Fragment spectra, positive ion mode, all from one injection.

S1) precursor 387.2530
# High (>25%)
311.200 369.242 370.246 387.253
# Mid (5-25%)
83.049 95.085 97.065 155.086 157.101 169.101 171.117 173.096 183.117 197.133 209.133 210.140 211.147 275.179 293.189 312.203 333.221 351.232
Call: Ion formula C24H35O4+; adduct and structure open. Likely class: Steroids and steroid derivatives. Confidence 1.00. RT 4.5 min.
Candidates, with the chance of each: 12alpha-hydroxy-3-oxochola-4,6-dien-24-oate, CC(CCC(=O)O)C1CCC2C3C=CC4=CC(=O)CCC4(C)C3CC(O)C12C as [M+H]+ 30%; 7alpha,12alpha-dihydroxy-3-oxochol-4-en-24-oate, CC(CCC(=O)O)C1CCC2C3C(O)CC4=CC(=O)CCC4(C)C3CC(O)C12C as [M+H-H2O]+ 5%; something else 65%
Assigned peaks: 387.253 C24H35O4+ (precursor); 369.242 C24H33O3+ loss of H2O; 351.232 C24H31O2+ loss of 2 H2O; 333.221 C24H29O+ loss of 3 H2O; 311.200 C21H27O2+ loss of C3H8O2; 293.189 C21H25O+ loss of C3H10O3; 275.179 C21H23+ loss of C3H12O4; 211.147 C16H19+ loss of C8H16O4; 210.140 C16H18+•; 209.133 C16H17+ loss of C8H18O4; 197.133 C15H17+ loss of C9H18O4; 183.117 C14H15+; 173.096 C12H13O+; 171.117 C13H15+; 169.101 C13H13+; 157.101 C12H13+; 155.086 C12H11+; 97.065 C6H9O+; 95.085 C7H11+; 83.049 C5H7O+

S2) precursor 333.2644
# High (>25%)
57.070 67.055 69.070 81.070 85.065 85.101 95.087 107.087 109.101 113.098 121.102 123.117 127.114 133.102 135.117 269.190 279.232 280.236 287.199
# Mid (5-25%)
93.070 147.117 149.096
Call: Ion C18H37O5+, likely [M+H]+ of C18H36O5; structure open. Likely class: Fatty Acyls. Confidence 0.95. RT 4.5 min.
Candidates for C18H36O5 [M+H]+, with the chance of each: CCCCCC(O)C(O)CC(O)CCCCCCCCC(=O)O (in silico) 5%; 9,10,13-trihydroxystearic acid, CCCCCC(O)CCC(O)C(O)CCCCCCCC(=O)O 4%; 9,12,13-trihydroxyoctadecanoic acid, CCCCCC(O)C(O)CCC(O)CCCCCCCC(=O)O (in silico) 3%; something else 88%
Assigned peaks: 279.232 C18H31O2+ loss of 3 H2O; 149.096 C10H13O+ loss of C8H24O4; 147.117 C11H15+ loss of C7H22O5; 135.117 C10H15+ loss of C8H22O5; 133.102 C10H13+; 123.117 C9H15+; 121.102 C9H13+; 109.101 C8H13+; 95.087 C7H11+; 93.070 C7H9+; 85.101 C6H13+; 85.065 C5H9O+; 81.070 C6H9+; 69.070 C5H9+; 67.055 C5H7+; 57.070 C4H9+

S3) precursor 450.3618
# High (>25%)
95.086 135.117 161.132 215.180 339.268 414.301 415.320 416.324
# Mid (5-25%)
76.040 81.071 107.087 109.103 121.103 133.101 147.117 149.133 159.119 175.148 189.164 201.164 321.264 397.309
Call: Ion formula C27H48NO4+; adduct and structure open. Likely class: Steroids and steroid derivatives. Confidence 0.96. RT 4.5 min.
Assigned peaks: 415.320 C27H43O3+ loss of H2O + NH3; 397.309 C27H41O2+ loss of 2 H2O + NH3; 339.268 C24H35O+ loss of C3H13NO3; 215.180 C16H23+; 201.164 C15H21+; 189.164 C14H21+; 175.148 C13H19+; 161.132 C12H17+; 149.133 C11H17+; 147.117 C11H15+; 135.117 C10H15+; 133.101 C10H13+; 95.086 C7H11+; 81.071 C6H9+

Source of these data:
Organism: Mus musculus
MS platform: Q-Exactive
Preparation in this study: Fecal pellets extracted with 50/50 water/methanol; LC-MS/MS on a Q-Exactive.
Time: collection 16
Material: feces
Medium: high-fat diet
Treatment: intermittent hypoxia (IHH)
Extract: 50/50 water/methanol
Dose: 8 weeks
Cage: 1
Latitude and longitude as deposited: 32.84 N, 117.26 W
Setting: In chamber
Genotype: LDLR knockout
Dataset: Mouse Fecal Metabolites
